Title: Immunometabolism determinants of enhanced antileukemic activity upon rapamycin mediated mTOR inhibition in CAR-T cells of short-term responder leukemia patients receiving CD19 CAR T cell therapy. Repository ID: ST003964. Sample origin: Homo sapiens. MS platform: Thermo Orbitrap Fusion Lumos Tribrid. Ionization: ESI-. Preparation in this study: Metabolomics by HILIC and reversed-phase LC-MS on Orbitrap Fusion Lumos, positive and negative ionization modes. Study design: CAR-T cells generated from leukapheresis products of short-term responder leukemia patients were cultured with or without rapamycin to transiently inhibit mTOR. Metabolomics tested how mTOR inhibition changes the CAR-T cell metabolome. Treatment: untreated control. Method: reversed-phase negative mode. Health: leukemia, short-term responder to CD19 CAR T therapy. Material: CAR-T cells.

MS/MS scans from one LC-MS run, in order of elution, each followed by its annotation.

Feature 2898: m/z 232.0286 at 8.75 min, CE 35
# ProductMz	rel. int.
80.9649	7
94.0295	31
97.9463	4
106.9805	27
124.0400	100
Composition C8H10NO5S-; not identified further.
Peaks:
- m/z 124.0400 C6H6NO2- loss of C2H4O3S
- m/z 106.9805 C2H3O3S- loss of C6H7NO2
- m/z 94.0295 C5H4NO- loss of C3H6O4S
- m/z 80.9649 HO3S- loss of C8H9NO2

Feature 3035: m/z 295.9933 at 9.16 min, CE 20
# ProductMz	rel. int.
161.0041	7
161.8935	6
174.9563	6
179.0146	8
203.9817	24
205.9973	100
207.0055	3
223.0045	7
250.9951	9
Unassigned.

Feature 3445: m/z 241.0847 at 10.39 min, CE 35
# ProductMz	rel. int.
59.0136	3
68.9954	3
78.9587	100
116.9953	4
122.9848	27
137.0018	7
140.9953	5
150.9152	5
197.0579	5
Ion C8H18O6P-, likely [M-H]- of C8H19O6P; structure open. Likely class: Organic phosphoric acids and derivatives.
Peaks:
- m/z 197.0579 C6H14O5P- loss of C2H4O
- m/z 140.9953 C2H6O5P- loss of C6H12O
- m/z 122.9848 C2H4O4P- loss of C6H14O2
- m/z 78.9587 O3P- loss of C8H18O3
Possible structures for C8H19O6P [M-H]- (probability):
- 2-butoxyethyl 2-hydroxyethyl hydrogen phosphate, CCCCOCCOP(=O)(O)OCCO: 0.42
- not listed: 0.58

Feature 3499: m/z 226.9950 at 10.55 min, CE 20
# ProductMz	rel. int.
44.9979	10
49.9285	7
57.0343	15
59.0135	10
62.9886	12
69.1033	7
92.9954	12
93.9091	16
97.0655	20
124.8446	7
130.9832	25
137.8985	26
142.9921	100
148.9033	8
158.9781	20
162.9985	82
Composition C5H2F7O2-; not identified further.
Peaks:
- m/z 162.9985 C4HF6- loss of CHFO2
- m/z 142.9921 C4F5- loss of CH2F2O2
- m/z 92.9954 C3F3- loss of C2H2F4O2
- m/z 62.9886 CFO2- loss of C4H2F6
- m/z 44.9979 CHO2- loss of C4HF7

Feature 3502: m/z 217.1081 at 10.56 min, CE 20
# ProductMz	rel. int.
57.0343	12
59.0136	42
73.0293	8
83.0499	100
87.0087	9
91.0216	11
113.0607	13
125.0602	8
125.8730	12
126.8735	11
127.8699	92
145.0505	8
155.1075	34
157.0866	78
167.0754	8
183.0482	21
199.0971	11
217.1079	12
Composition C10H17O5-; not identified further. Likely class: Hydroxy acids and derivatives.
Peaks:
- m/z 217.1079 precursor
- m/z 199.0971 C10H15O4- loss of H2O
- m/z 157.0866 C8H13O3- loss of C2H4O2
- m/z 155.1075 C9H15O2- loss of CH2O3
- m/z 145.0505 C6H9O4- loss of C4H8O
- m/z 125.0602 C7H9O2- loss of C3H8O3
- m/z 113.0607 C6H9O2- loss of C4H8O3
- m/z 87.0087 C3H3O3- loss of C7H14O2
- m/z 83.0499 C5H7O- loss of C5H10O4
- m/z 73.0293 C3H5O2- loss of C7H12O3
- m/z 59.0136 C2H3O2- loss of C8H14O3
- m/z 57.0343 C3H5O- loss of C7H12O4

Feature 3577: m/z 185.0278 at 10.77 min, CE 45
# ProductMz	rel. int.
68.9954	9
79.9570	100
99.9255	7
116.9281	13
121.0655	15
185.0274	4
Ion C8H9O3S-, likely [M-H]- of C8H10O3S; structure open. Likely class: Benzene and substituted derivatives.
Peaks:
- m/z 185.0274 precursor
- m/z 121.0655 C8H9O- loss of O2S
Possible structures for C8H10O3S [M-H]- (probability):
- 2,3-dimethylbenzenesulfonic acid, Cc1cccc(S(=O)(=O)O)c1C: 0.12
- 2,4-Dimethylbenzenesulfonic acid, Cc1ccc(S(=O)(=O)O)c(C)c1: 0.05
- 2,6-dimethylbenzenesulfonic acid, Cc1cccc(C)c1S(=O)(=O)O: 0.05
- 4-ethylphenylsulfonic acid, CCc1ccc(S(=O)(=O)O)cc1: 0.03
- not listed: 0.75

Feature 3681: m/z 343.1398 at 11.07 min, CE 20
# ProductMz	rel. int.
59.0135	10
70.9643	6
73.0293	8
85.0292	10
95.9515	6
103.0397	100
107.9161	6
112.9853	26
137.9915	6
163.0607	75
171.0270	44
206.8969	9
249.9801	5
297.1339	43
Composition C16H23O8-; not identified further.
Peaks:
- m/z 297.1339 C15H21O6- loss of CH2O2
- m/z 163.0607 C6H11O5- loss of C10H12O3
- m/z 103.0397 C4H7O3-
- m/z 85.0292 C4H5O2-
- m/z 73.0293 C3H5O2-
- m/z 59.0135 C2H3O2-

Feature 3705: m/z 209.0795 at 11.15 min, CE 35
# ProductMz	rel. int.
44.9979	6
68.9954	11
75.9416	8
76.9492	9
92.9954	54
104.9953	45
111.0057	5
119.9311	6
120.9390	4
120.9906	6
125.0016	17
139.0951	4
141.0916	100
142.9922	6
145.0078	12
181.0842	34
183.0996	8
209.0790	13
Composition C9H14NaO4-; not identified further. Another ion of the same compound would help confirm this.
Peaks:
- m/z 209.0790 precursor
- m/z 181.0842 C8H14NaO3- loss of CO
- m/z 141.0916 C8H13O2- loss of CHNaO2
- m/z 120.9906 C4H2NaO3- loss of C5H12O
- m/z 111.0057 C3H4NaO3- loss of C6H10O
- m/z 104.9953 C4H2NaO2- loss of C5H12O2
- m/z 92.9954 C3H2NaO2- loss of C6H12O2
- m/z 68.9954 CH2NaO2- loss of C8H12O2
- m/z 44.9979 CHO2- loss of C8H13NaO2

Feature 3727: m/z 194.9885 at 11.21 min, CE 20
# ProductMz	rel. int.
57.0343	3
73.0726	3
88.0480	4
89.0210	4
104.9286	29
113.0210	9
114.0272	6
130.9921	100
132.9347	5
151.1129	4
Ion C4HF6O2-, likely [M-H]- of C4H2F6O2; structure open.
Peaks:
- m/z 130.9921 C3F5- loss of CHFO2
Possible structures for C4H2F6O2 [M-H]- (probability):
- 3,3,3-trifluoro-2-(trifluoromethyl)propanoic acid, O=C(O)C(C(F)(F)F)C(F)(F)F: 0.40
- 2,2,3,3,4,4-hexafluorobutanoic acid, O=C(O)C(F)(F)C(F)(F)C(F)F: 0.03
- not listed: 0.57

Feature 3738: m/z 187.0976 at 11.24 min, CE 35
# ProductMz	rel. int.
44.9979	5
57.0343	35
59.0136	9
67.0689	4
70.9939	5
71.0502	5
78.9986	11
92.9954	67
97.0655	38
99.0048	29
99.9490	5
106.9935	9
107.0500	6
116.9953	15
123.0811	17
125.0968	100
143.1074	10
Ion C9H15O4-, likely [M-H]- of C9H16O4; structure open. Likely class: Fatty Acyls.
Peaks:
- m/z 143.1074 C8H15O2- loss of CO2
- m/z 125.0968 C8H13O- loss of CH2O3
- m/z 123.0811 C8H11O- loss of CH2O2 + H2O
- m/z 107.0500 C7H7O- loss of C2H8O3
- m/z 97.0655 C6H9O- loss of C3H6O3
- m/z 71.0502 C4H7O- loss of C5H8O3
- m/z 59.0136 C2H3O2- loss of C7H12O2
- m/z 57.0343 C3H5O- loss of C6H10O3
- m/z 44.9979 CHO2- loss of C8H14O2
Possible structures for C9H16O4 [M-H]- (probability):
- Azelaic acid, O=C(O)CCCCCCCC(=O)O: 0.30
- 3,4-dimethylheptanedioic acid, CC(CCC(=O)O)C(C)CC(=O)O: 0.13
- 4-methyloctanedioic acid, CC(CCCC(=O)O)CCC(=O)O: 0.07
- not listed: 0.50

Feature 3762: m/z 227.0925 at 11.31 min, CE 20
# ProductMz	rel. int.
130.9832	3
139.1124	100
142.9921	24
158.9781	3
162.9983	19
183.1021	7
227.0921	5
Ion C11H15O5-, likely [M-H]- of C11H16O5; structure open.
Peaks:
- m/z 227.0921 precursor
- m/z 183.1021 C10H15O3- loss of CO2
- m/z 139.1124 C9H15O- loss of C2O4
Possible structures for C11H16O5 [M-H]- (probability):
- CC1=CC(=O)OC1(O)CCC(C)CC(=O)O: 0.07
- not listed: 0.93

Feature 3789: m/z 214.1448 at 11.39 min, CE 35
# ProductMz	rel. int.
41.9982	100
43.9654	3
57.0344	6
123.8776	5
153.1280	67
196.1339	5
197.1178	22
Ion C11H20NO3-, likely [M-H]- of C11H21NO3; structure open. Likely class: Fatty Acyls.
Peaks:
- m/z 197.1178 C11H17O3- loss of NH3
- m/z 196.1339 C11H18NO2- loss of H2O
- m/z 153.1280 C10H17O- loss of CH3NO2
- m/z 57.0344 C3H5O- loss of C8H15NO2
- m/z 41.9982 CNO- loss of C10H20O2
Possible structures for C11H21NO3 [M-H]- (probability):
- 11-amino-11-oxoundecanoic acid, NC(=O)CCCCCCCCCC(=O)O (in silico): 0.15
- N-hydroxy-10-oxoundecanamide, CC(=O)CCCCCCCCC(=O)NO: 0.04
- not listed: 0.81
